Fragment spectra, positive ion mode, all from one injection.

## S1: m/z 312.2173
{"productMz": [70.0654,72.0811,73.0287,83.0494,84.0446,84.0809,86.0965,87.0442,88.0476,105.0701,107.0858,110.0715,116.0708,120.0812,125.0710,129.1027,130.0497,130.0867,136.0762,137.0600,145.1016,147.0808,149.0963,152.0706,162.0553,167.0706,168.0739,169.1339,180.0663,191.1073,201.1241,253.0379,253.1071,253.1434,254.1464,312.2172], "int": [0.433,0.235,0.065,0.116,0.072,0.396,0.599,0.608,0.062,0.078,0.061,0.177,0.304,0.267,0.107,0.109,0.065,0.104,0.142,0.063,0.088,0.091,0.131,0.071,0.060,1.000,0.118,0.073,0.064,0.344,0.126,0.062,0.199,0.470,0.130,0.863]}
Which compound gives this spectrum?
Composition C17H30NO4+; not identified further. Estimated probability 0.95. Eluted at 2.2 min.
Fragment ions: 70.0654 C4H8N+; 72.0811 C4H10N+; 73.0287 C3H5O2+; 83.0494 C5H7O+; 84.0446 C4H6NO+; 84.0809 C5H10N+; 86.0965 C5H12N+; 87.0442 C4H7O2+; 105.0701 C8H9+; 107.0858 C8H11+; 116.0708 C5H10NO2+; 120.0812 C8H10N+; 130.0497 C5H8NO3+; 130.0867 C6H12NO2+; 136.0762 C8H10NO+; 137.0600 C8H9O2+; 145.1016 C11H13+; 147.0808 C10H11O+; 149.0963 C10H13O+; 152.0706 C8H10NO2+; 162.0553 C9H8NO2+; 167.0706 C9H11O3+; 253.1434 C14H21O4+ loss of C3H9N; 312.2172 C17H30NO4+ (precursor)

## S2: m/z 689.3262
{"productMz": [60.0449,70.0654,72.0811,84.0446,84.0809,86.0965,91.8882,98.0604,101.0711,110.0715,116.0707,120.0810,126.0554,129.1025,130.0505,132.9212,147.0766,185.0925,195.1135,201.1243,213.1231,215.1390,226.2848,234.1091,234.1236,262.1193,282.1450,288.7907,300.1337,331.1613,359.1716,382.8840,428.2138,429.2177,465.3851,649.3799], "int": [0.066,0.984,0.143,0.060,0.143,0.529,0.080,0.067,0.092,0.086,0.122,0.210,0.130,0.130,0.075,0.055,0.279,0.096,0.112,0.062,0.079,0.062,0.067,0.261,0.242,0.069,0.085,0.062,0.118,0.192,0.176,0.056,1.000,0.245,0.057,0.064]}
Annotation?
Ion C31H45N8O10+, likely [M+H]+ of C31H44N8O10; structure open. Estimated probability 0.94. Eluted at 2.5 min.
Fragment ions: 60.0449 C2H6NO+; 70.0654 C4H8N+; 72.0811 C4H10N+; 84.0446 C4H6NO+; 84.0809 C5H10N+; 86.0965 C5H12N+; 98.0604 C5H8NO+; 101.0711 C4H9N2O+; 110.0715 C5H8N3+; 116.0707 C5H10NO2+; 120.0810 C8H10N+; 126.0554 C6H8NO2+; 129.1025 C6H13N2O+; 130.0505 C5H8NO3+; 147.0766 C5H11N2O3+; 185.0925 C8H13N2O3+; 195.1135 C10H15N2O2+; 201.1243 C9H17N2O3+; 213.1231 C10H17N2O3+; 215.1390 C10H19N2O3+; 234.1091 C8H16N3O5+; 234.1236 C12H16N3O2+; 262.1193 C13H16N3O3+; 282.1450 C13H20N3O4+; 300.1337 C14H16N6O2+•; 428.2138 C18H30N5O7+

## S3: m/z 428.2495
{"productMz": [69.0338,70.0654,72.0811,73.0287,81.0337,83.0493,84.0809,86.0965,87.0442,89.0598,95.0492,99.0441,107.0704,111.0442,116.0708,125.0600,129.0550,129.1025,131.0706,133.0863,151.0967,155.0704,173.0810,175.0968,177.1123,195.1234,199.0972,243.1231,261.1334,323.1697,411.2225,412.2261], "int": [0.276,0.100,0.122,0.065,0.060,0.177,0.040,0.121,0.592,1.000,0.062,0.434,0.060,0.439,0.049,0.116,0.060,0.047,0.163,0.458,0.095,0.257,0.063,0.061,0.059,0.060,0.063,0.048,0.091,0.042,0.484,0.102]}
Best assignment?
Composition C18H38NO10+; not identified further. Estimated probability 0.99. Eluted at 2.3 min.
Fragment ions: 69.0338 C4H5O+; 73.0287 C3H5O2+; 81.0337 C5H5O+; 83.0493 C5H7O+; 87.0442 C4H7O2+; 89.0598 C4H9O2+; 95.0492 C6H7O+; 99.0441 C5H7O2+; 107.0704 C4H11O3+; 111.0442 C6H7O2+; 125.0600 C7H9O2+; 129.0550 C6H9O3+; 131.0706 C6H11O3+; 133.0863 C6H13O3+; 151.0967 C6H15O4+; 155.0704 C8H11O3+; 173.0810 C8H13O4+; 175.0968 C8H15O4+; 177.1123 C8H17O4+; 195.1234 C8H19O5+; 199.0972 C10H15O4+; 323.1697 C14H27O8+; 411.2225 C18H35O10+ loss of NH3

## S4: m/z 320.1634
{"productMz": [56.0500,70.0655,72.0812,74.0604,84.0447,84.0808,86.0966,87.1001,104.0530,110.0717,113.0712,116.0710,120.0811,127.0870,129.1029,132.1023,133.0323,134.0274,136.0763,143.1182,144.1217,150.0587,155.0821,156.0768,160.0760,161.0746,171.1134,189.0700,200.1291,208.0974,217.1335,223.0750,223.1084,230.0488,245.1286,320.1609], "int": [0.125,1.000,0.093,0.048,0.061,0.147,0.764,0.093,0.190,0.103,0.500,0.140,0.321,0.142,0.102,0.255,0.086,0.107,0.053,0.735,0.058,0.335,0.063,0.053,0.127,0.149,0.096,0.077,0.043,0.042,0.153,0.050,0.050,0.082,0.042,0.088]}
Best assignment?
Ion C13H26N3O4S+, likely [M+H]+ of C13H25N3O4S; structure open. Estimated probability 0.97. Eluted at 2.2 min.
Candidates for C13H25N3O4S [M+H]+, with the chance of each: 21% Gly-Leu-Met, CSCCC(NC(=O)C(CC(C)C)NC(=O)CN)C(=O)O; 4% Gly-Ile-Met, CCC(C)C(NC(=O)CN)C(=O)NC(CCSC)C(=O)O; 75% not listed
Fragment ions: 56.0500 C3H6N+; 70.0655 C4H8N+; 72.0812 C4H10N+; 74.0604 C3H8NO+; 84.0447 C4H6NO+; 84.0808 C5H10N+; 86.0966 C5H12N+; 104.0530 C4H10NS+; 110.0717 C5H8N3+; 113.0712 C5H9N2O+; 116.0710 C5H10NO2+; 120.0811 C8H10N+; 127.0870 C6H11N2O+; 129.1029 C6H13N2O+; 132.1023 C6H14NO2+; 133.0323 C5H9O2S+; 134.0274 C4H8NO2S+; 136.0763 C8H10NO+; 143.1182 C7H15N2O+; 150.0587 C5H12NO2S+; 155.0821 C7H11N2O2+; 156.0768 C6H10N3O2+; 160.0760 C10H10NO+; 161.0746 C6H13N2OS+; 171.1134 C8H15N2O2+; 189.0700 C7H13N2O2S+; 200.1291 C10H18NO3+; 208.0974 C11H14NO3+; 217.1335 C13H17N2O+; 223.0750 C7H15N2O4S+ loss of C6H11N; 223.1084 C11H15N2O3+ loss of C2H11NOS; 320.1609 C13H26N3O4S+ (precursor)

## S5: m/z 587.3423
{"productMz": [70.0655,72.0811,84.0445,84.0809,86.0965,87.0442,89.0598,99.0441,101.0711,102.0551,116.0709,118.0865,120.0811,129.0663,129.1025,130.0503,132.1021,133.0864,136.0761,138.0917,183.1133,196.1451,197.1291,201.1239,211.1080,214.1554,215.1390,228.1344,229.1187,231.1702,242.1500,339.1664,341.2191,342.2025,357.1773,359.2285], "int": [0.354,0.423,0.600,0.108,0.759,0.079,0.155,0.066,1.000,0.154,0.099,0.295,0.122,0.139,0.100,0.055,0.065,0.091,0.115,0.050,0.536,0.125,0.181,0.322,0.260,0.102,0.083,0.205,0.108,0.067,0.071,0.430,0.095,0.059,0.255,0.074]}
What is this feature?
Ion C26H47N6O9+, likely [M+H]+ of C26H46N6O9; structure open. Likely class: Carboxylic acids and derivatives. Estimated probability 0.94. Eluted at 2.6 min.
Fragment ions: 70.0655 C4H8N+; 72.0811 C4H10N+; 84.0445 C4H6NO+; 84.0809 C5H10N+; 86.0965 C5H12N+; 87.0442 C4H7O2+; 89.0598 C4H9O2+; 99.0441 C5H7O2+; 101.0711 C4H9N2O+; 102.0551 C4H8NO2+; 116.0709 C5H10NO2+; 118.0865 C5H12NO2+; 120.0811 C8H10N+; 129.0663 C5H9N2O2+; 129.1025 C6H13N2O+; 130.0503 C5H8NO3+; 132.1021 C6H14NO2+; 133.0864 C6H13O3+; 136.0761 C8H10NO+; 138.0917 C8H12NO+; 183.1133 C9H15N2O2+; 196.1451 C10H18N3O+; 197.1291 C10H17N2O2+; 201.1239 C9H17N2O3+; 211.1080 C10H15N2O3+; 214.1554 C10H20N3O2+; 215.1390 C10H19N2O3+; 228.1344 C10H18N3O3+; 229.1187 C10H17N2O4+; 231.1702 C11H23N2O3+; 242.1500 C11H20N3O3+; 341.2191 C16H29N4O4+; 342.2025 C16H28N3O5+; 357.1773 C15H25N4O6+; 359.2285 C16H31N4O5+

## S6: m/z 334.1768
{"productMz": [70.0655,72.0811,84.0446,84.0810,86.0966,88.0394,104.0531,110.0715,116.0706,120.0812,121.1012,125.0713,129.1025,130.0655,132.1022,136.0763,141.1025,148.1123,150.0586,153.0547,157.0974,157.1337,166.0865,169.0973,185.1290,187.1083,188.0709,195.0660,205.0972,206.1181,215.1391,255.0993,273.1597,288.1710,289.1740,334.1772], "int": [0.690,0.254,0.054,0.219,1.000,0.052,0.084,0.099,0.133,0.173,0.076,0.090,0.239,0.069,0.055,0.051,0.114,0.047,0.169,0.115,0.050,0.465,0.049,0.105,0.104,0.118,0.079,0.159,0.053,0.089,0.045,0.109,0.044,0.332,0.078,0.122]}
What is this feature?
Tentative composition C17H24N3O4+. Estimated probability 0.64. Eluted at 2.2 min.
Fragment ions: 70.0655 C4H8N+; 72.0811 C4H10N+; 84.0446 C4H6NO+; 84.0810 C5H10N+; 86.0966 C5H12N+; 88.0394 C3H6NO2+; 110.0715 C5H8N3+; 116.0706 C5H10NO2+; 120.0812 C8H10N+; 121.1012 C9H13+; 125.0713 C6H9N2O+; 129.1025 C6H13N2O+; 130.0655 C9H8N+; 132.1022 C6H14NO2+; 136.0763 C8H10NO+; 141.1025 C7H13N2O+; 148.1123 C10H14N+; 153.0547 C8H9O3+; 157.0974 C7H13N2O2+; 157.1337 C8H17N2O+; 166.0865 C9H12NO2+; 169.0973 C8H13N2O2+; 185.1290 C9H17N2O2+; 187.1083 C8H15N2O3+; 188.0709 C11H10NO2+; 195.0660 C10H11O4+; 205.0972 C11H13N2O2+; 206.1181 C12H16NO2+; 215.1391 C10H19N2O3+; 273.1597 C16H21N2O2+ loss of CH3NO2; 288.1710 C16H22N3O2+ loss of CH2O2; 334.1772 C17H24N3O4+ (precursor)

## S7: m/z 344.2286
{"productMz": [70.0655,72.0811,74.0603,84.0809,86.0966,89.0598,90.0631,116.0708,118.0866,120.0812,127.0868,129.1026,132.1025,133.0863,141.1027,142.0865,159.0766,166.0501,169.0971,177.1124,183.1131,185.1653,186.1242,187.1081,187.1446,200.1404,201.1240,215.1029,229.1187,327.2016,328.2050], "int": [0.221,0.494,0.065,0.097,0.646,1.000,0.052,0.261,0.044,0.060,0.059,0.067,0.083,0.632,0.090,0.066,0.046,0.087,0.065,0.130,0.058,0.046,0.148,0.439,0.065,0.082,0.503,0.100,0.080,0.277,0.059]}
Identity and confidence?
Composition C14H34NO8+; not identified further. Likely class: Organooxygen compounds. Estimated probability 1.00. Eluted at 2.2 min.
Fragment ions: 89.0598 C4H9O2+; 133.0863 C6H13O3+; 177.1124 C8H17O4+; 327.2016 C14H31O8+ loss of NH3

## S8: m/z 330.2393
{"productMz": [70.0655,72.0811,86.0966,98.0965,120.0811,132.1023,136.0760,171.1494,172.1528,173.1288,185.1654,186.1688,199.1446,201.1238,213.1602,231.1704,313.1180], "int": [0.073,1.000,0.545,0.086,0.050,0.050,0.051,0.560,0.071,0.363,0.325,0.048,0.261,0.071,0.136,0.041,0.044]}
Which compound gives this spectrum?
Ion C16H32N3O4+, likely [M+H]+ of C16H31N3O4; structure open. Estimated probability 0.98. Eluted at 2.4 min.
Candidates for C16H31N3O4 [M+H]+, with the chance of each: 30% Val-Val-Ile, CCC(C)C(NC(=O)C(NC(=O)C(N)C(C)C)C(C)C)C(=O)O; 9% Val-Val-Leu, CC(C)CC(NC(=O)C(NC(=O)C(N)C(C)C)C(C)C)C(=O)O; 61% not listed
Fragment ions: 70.0655 C4H8N+; 72.0811 C4H10N+; 86.0966 C5H12N+; 98.0965 C6H12N+; 120.0811 C8H10N+; 132.1023 C6H14NO2+; 136.0760 C8H10NO+; 171.1494 C9H19N2O+; 173.1288 C8H17N2O2+; 185.1654 C10H21N2O+; 199.1446 C10H19N2O2+; 201.1238 C9H17N2O3+; 213.1602 C11H21N2O2+; 231.1704 C11H23N2O3+ loss of C5H9NO

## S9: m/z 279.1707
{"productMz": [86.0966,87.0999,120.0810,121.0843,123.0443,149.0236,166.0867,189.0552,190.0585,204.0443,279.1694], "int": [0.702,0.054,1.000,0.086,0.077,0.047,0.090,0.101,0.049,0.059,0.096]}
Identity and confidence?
C15H22N2O3, [M+H]+: H-Leu-Phe-OH or an isomer (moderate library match). CC(C)CC(N)C(=O)NC(Cc1ccccc1)C(=O)O The isomer H-Phe-Leu-OH (CC(C)CC(NC(=O)C(N)Cc1ccccc1)C(=O)O) fits about as well. Belongs to Organic acids and derivatives > Carboxylic acids and derivatives. Eluted at 2.6 min.
Fragment ions: 86.0966 C5H12N+; 120.0810 C8H10N+; 149.0236 C8H5O3+; 166.0867 C9H12NO2+; 279.1694 C15H23N2O3+ (precursor)

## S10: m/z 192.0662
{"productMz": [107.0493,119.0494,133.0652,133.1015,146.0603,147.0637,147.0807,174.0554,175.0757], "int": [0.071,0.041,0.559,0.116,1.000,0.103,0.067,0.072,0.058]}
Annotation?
Composition C10H10NO3+; not identified further. Estimated probability 1.00. Eluted at 2.4 min.
Fragment ions: 107.0493 C7H7O+ loss of C3H3NO2; 119.0494 C8H7O+ loss of C2H3NO2; 133.0652 C9H9O+ loss of CHNO2; 146.0603 C9H8NO+ loss of CH2O2; 174.0554 C10H8NO2+ loss of H2O

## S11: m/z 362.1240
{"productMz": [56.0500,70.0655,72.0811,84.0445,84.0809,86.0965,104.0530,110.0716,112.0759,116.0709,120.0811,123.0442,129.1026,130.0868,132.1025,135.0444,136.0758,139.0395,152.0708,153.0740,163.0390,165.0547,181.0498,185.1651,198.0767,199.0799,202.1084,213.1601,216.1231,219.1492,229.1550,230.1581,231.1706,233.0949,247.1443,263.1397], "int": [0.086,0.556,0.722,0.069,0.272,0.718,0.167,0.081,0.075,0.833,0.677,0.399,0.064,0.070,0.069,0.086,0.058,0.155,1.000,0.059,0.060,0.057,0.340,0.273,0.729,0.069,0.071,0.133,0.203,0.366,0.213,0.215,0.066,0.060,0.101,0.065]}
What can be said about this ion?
Ion C18H20NO7+, likely [M+H]+ of C18H19NO7; structure open. Likely class: Carboxylic acids and derivatives. Estimated probability 0.98. Eluted at 2.4 min.
Candidates for C18H19NO7 [M+H]+, with the chance of each: 46% O=C(CCc1ccc(O)c(O)c1)NC(Cc1ccc(O)c(O)c1)C(=O)O; 4% O=C(CCc1ccc(O)c(O)c1)OC(=O)C(Cc1ccc(O)cc1)NO; 50% not listed
Fragment ions: 56.0500 C3H6N+; 70.0655 C4H8N+; 72.0811 C4H10N+; 84.0445 C4H6NO+; 84.0809 C5H10N+; 86.0965 C5H12N+; 112.0759 C6H10NO+; 116.0709 C5H10NO2+; 120.0811 C8H10N+; 123.0442 C7H7O2+; 130.0868 C6H12NO2+; 132.1025 C6H14NO2+; 135.0444 C8H7O2+; 136.0758 C8H10NO+; 139.0395 C7H7O3+; 152.0708 C8H10NO2+; 163.0390 C9H7O3+; 165.0547 C9H9O3+; 181.0498 C9H9O4+; 198.0767 C9H12NO4+

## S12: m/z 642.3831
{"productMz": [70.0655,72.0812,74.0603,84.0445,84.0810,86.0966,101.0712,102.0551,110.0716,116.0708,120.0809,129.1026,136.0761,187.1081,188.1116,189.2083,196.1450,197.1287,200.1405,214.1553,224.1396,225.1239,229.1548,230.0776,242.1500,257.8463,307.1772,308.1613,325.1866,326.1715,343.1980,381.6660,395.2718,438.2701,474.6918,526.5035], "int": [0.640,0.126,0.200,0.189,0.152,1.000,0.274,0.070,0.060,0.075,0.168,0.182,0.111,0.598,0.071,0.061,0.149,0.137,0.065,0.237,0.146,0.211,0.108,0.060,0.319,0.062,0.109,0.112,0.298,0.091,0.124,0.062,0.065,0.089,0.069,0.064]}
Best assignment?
Ion C29H52N7O9+, likely [M+H]+ of C29H51N7O9; structure open. Likely class: Carboxylic acids and derivatives. Estimated probability 0.96. Eluted at 2.7 min.
Fragment ions: 70.0655 C4H8N+; 72.0812 C4H10N+; 74.0603 C3H8NO+; 84.0445 C4H6NO+; 84.0810 C5H10N+; 86.0966 C5H12N+; 101.0712 C4H9N2O+; 102.0551 C4H8NO2+; 110.0716 C5H8N3+; 116.0708 C5H10NO2+; 120.0809 C8H10N+; 129.1026 C6H13N2O+; 136.0761 C8H10NO+; 187.1081 C8H15N2O3+; 189.2083 C9H25N4+; 196.1450 C10H18N3O+; 197.1287 C10H17N2O2+; 200.1405 C9H18N3O2+; 214.1553 C10H20N3O2+; 224.1396 C11H18N3O2+; 225.1239 C11H17N2O3+; 229.1548 C11H21N2O3+; 230.0776 C8H12N3O5+; 242.1500 C11H20N3O3+; 307.1772 C15H23N4O3+; 308.1613 C15H22N3O4+; 326.1715 C15H24N3O5+; 438.2701 C20H40NO9+

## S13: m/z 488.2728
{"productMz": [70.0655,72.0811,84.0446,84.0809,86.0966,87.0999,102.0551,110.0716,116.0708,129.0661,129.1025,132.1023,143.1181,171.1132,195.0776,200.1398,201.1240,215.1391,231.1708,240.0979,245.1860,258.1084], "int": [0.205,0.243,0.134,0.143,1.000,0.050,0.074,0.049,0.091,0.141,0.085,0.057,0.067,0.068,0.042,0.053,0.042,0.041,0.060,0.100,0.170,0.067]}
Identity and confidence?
Composition C21H38N5O8+; not identified further. Estimated probability 0.97. Eluted at 2.3 min.
Fragment ions: 70.0655 C4H8N+; 72.0811 C4H10N+; 84.0446 C4H6NO+; 84.0809 C5H10N+; 86.0966 C5H12N+; 102.0551 C4H8NO2+; 110.0716 C5H8N3+; 116.0708 C5H10NO2+; 129.0661 C5H9N2O2+; 129.1025 C6H13N2O+; 132.1023 C6H14NO2+; 143.1181 C7H15N2O+; 171.1132 C8H15N2O2+; 195.0776 C9H11N2O3+; 200.1398 C9H18N3O2+; 201.1240 C9H17N2O3+; 215.1391 C10H19N2O3+; 231.1708 C11H23N2O3+; 240.0979 C10H14N3O4+; 245.1860 C12H25N2O3+; 258.1084 C10H16N3O5+

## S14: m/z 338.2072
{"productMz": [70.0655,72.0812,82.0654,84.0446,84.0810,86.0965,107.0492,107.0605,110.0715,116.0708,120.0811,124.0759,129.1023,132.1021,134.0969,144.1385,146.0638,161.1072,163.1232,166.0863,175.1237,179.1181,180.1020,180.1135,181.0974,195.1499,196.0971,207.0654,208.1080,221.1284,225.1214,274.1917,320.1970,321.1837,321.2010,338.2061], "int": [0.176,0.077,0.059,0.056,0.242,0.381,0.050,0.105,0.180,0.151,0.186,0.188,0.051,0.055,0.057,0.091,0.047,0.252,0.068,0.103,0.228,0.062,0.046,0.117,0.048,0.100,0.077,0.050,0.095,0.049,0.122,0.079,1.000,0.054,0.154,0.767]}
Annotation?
Tentative composition C17H28N3O4+. Estimated probability 0.78. Eluted at 2.6 min.
Fragment ions: 70.0655 C4H8N+; 72.0812 C4H10N+; 82.0654 C5H8N+; 84.0446 C4H6NO+; 84.0810 C5H10N+; 86.0965 C5H12N+; 107.0492 C7H7O+; 107.0605 C6H7N2+; 110.0715 C5H8N3+; 116.0708 C5H10NO2+; 120.0811 C8H10N+; 124.0759 C7H10NO+; 129.1023 C6H13N2O+; 132.1021 C6H14NO2+; 134.0969 C9H12N+; 144.1385 C8H18NO+; 161.1072 C10H13N2+; 163.1232 C10H15N2+; 166.0863 C9H12NO2+; 175.1237 C11H15N2+; 179.1181 C10H15N2O+; 180.1020 C10H14NO2+; 180.1135 C9H14N3O+; 181.0974 C9H13N2O2+; 195.1499 C11H19N2O+; 196.0971 C10H14NO3+; 207.0654 C11H11O4+; 208.1080 C10H14N3O2+; 221.1284 C12H17N2O2+; 274.1917 C16H24N3O+ loss of CH2O2 + H2O; 320.1970 C17H26N3O3+ loss of H2O; 338.2061 C17H28N3O4+ (precursor)

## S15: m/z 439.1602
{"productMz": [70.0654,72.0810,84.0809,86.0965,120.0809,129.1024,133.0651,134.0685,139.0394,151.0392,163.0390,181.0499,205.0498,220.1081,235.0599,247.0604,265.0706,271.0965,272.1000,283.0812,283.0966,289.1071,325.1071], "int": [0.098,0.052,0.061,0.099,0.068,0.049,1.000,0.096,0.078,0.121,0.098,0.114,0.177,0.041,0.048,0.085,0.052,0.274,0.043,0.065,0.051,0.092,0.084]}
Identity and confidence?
Ion C21H27O10+, likely [M+H]+ of C21H26O10; structure open. Estimated probability 0.90. Eluted at 2.5 min.
Candidates for C21H26O10 [M+H]+, with the chance of each: 15% OCC1OC(c2c(O)cc(O)c(CC(O)Cc3cccc(O)c3)c2O)C(O)C(O)C1O (in silico); 85% not listed
Fragment ions: 133.0651 C9H9O+; 139.0394 C7H7O3+; 151.0392 C8H7O3+; 163.0390 C9H7O3+; 181.0499 C9H9O4+; 205.0498 C11H9O4+; 235.0599 C12H11O5+; 247.0604 C13H11O5+; 265.0706 C13H13O6+; 271.0965 C16H15O4+; 283.0812 C13H15O7+; 289.1071 C16H17O5+; 325.1071 C19H17O5+

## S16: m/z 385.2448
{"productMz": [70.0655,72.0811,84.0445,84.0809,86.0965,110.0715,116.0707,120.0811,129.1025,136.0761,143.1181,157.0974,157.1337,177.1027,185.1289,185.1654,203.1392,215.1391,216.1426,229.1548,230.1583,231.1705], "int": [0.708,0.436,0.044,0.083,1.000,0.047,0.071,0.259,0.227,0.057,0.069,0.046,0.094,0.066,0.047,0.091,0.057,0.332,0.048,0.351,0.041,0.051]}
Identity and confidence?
Ion C18H33N4O5+, likely [M+H]+ of C18H32N4O5; structure open. Likely class: Polypeptides. Estimated probability 0.97. Eluted at 2.5 min.
Fragment ions: 70.0655 C4H8N+; 72.0811 C4H10N+; 84.0445 C4H6NO+; 84.0809 C5H10N+; 86.0965 C5H12N+; 110.0715 C5H8N3+; 116.0707 C5H10NO2+; 120.0811 C8H10N+; 129.1025 C6H13N2O+; 136.0761 C8H10NO+; 143.1181 C7H15N2O+; 157.0974 C7H13N2O2+; 157.1337 C8H17N2O+; 177.1027 C10H13N2O+; 185.1289 C9H17N2O2+; 185.1654 C10H21N2O+; 203.1392 C9H19N2O3+; 215.1391 C10H19N2O3+; 229.1548 C11H21N2O3+; 231.1705 C11H23N2O3+

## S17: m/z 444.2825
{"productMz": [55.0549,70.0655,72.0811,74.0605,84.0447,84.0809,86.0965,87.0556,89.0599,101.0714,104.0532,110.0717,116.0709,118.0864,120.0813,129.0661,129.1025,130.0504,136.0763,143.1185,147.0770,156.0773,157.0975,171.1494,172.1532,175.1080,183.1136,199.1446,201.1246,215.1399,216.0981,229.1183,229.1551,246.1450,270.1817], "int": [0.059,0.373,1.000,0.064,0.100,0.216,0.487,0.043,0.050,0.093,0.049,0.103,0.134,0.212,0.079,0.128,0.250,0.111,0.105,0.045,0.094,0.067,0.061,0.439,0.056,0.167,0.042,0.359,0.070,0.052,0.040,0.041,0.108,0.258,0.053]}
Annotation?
Ion C20H38N5O6+, likely [M+H]+ of C20H37N5O6; structure open. Estimated probability 0.93. Eluted at 2.1 min.
Candidates for C20H37N5O6 [M+H]+, with the chance of each: 17% CC(NC(=O)C(NC(=O)C(N)C(C)C)C(C)C)C(=O)NCC(=O)NC(C(=O)O)C(C)C (in silico); 83% not listed
Fragment ions: 55.0549 C4H7+; 70.0655 C4H8N+; 72.0811 C4H10N+; 74.0605 C3H8NO+; 84.0447 C4H6NO+; 84.0809 C5H10N+; 86.0965 C5H12N+; 87.0556 C3H7N2O+; 89.0599 C4H9O2+; 101.0714 C4H9N2O+; 110.0717 C5H8N3+; 116.0709 C5H10NO2+; 118.0864 C5H12NO2+; 120.0813 C8H10N+; 129.0661 C5H9N2O2+; 129.1025 C6H13N2O+; 130.0504 C5H8NO3+; 136.0763 C8H10NO+; 143.1185 C7H15N2O+; 147.0770 C5H11N2O3+; 156.0773 C6H10N3O2+; 157.0975 C7H13N2O2+; 171.1494 C9H19N2O+; 175.1080 C7H15N2O3+; 183.1136 C9H15N2O2+; 199.1446 C10H19N2O2+; 201.1246 C9H17N2O3+; 215.1399 C10H19N2O3+; 216.0981 C8H14N3O4+; 229.1183 C10H17N2O4+; 229.1551 C11H21N2O3+; 246.1450 C10H20N3O4+; 270.1817 C13H24N3O3+

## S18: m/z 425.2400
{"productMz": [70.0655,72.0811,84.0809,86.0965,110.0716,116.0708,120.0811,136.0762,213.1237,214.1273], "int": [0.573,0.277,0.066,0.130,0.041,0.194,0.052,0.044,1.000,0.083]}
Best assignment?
Composition C20H33N4O6+; not identified further. Likely class: Polypeptides. Estimated probability 0.99. Eluted at 2.2 min.
Fragment ions: 70.0655 C4H8N+; 72.0811 C4H10N+; 84.0809 C5H10N+; 86.0965 C5H12N+; 110.0716 C5H8N3+; 116.0708 C5H10NO2+; 120.0811 C8H10N+; 136.0762 C8H10NO+; 213.1237 C10H17N2O3+

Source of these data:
Sample origin: Homo sapiens
MS platform: Q Exactive
Preparation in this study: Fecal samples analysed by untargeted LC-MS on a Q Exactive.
Clinical group: inflammatory bowel disease
Material: feces
Project: IBD Stool Samples Metabolomics
Repository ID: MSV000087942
